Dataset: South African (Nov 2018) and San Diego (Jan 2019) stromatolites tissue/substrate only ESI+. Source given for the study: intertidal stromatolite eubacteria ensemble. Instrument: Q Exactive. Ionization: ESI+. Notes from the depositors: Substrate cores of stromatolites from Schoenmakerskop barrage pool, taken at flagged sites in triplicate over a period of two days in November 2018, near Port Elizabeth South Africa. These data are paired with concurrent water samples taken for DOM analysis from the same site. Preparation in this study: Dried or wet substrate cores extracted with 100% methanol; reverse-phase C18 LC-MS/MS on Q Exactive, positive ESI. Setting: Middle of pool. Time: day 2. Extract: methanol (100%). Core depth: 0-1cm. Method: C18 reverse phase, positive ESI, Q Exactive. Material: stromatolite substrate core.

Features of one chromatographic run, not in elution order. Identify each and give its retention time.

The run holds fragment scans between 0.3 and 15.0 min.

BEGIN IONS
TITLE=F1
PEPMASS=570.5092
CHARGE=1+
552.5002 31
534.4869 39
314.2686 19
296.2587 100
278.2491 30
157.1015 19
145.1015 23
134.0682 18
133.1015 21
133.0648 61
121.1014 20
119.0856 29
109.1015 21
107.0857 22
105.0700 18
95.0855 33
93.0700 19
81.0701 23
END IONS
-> The ion is C34H68NO5+. Estimated probability 0.97. Elutes at 9.7 min.

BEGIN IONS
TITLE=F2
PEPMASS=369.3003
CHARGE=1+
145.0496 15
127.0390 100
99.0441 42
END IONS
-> Likely formula C22H40O4 ([M+H]+, ion C22H41O4+). Class: Fatty Acyls. Estimated probability 0.97. Elutes at 9.1 min.

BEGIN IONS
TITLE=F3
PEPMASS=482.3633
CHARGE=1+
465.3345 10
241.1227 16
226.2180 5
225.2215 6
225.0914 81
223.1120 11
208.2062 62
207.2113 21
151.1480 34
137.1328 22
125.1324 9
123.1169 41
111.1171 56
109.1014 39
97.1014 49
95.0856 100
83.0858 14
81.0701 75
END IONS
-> The ion is C31H48NO3+. Estimated probability 0.99. Elutes at 9.9 min.

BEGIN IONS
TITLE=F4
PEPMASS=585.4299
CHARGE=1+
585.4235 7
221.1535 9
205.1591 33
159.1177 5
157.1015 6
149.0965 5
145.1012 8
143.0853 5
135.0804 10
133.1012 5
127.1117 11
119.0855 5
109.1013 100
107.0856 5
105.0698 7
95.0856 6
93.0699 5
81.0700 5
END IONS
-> The ion is C40H57O3+. Class: Prenol lipids. Estimated probability 0.99. Elutes at 9.8 min.

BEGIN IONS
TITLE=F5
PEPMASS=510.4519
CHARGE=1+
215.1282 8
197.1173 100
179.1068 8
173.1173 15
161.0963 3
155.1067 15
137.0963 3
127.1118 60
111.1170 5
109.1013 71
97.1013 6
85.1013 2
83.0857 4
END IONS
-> The ion is best explained as C31H60NO4+. Elutes at 10.2 min.

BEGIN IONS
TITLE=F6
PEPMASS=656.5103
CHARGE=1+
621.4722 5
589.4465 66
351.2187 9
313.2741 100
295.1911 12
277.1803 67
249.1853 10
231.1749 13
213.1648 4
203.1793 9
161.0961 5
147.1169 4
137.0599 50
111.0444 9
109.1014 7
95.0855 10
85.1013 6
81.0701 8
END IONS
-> Likely formula C37H66O8 ([M+NH4]+, ion C37H70NO8+). Estimated probability 0.99. Elutes at 10.1 min.

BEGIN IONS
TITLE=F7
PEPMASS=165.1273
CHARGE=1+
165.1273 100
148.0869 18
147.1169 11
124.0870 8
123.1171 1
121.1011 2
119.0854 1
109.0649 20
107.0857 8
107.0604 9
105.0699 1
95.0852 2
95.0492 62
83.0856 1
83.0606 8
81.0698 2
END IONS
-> The ion is C11H17O+. Estimated probability 1.00. Elutes at 10.4 min.

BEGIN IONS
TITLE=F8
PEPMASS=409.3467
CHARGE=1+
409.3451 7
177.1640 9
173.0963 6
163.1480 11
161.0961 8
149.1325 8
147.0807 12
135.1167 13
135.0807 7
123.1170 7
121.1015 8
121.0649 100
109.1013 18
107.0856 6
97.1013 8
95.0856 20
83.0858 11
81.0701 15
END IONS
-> The ion is C29H45O+. Class: Steroids and steroid derivatives. Estimated probability 0.98. Elutes at 10.2 min.

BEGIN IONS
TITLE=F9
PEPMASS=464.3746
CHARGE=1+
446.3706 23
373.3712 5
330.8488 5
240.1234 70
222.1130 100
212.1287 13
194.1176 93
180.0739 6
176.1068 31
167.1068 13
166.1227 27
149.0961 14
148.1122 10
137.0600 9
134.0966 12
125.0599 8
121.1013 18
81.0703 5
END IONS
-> The ion is C28H50NO4+. Class: Fatty Acyls. Estimated probability 0.93. Elutes at 9.3 min.

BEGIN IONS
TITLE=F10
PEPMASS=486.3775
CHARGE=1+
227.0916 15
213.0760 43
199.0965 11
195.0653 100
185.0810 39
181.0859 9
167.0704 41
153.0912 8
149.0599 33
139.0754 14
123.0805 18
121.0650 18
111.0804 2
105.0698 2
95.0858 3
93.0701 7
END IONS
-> Likely formula C27H48O6 ([M+NH4]+, ion C27H52NO6+). Estimated probability 0.94. Elutes at 9.4 min.

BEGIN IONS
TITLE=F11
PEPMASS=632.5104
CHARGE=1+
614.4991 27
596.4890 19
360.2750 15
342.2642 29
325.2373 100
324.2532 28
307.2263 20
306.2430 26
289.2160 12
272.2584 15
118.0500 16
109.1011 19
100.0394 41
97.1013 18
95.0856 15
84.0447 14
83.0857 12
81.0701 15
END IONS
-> Likely formula C35H69NO8 ([M+H]+, ion C35H70NO8+). Estimated probability 0.92. Elutes at 9.2 min.

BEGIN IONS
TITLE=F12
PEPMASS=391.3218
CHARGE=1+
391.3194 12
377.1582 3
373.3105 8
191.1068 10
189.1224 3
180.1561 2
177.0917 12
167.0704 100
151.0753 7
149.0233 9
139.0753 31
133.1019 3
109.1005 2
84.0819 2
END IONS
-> The ion is C25H43O3+. Estimated probability 0.99. Elutes at 10.2 min.
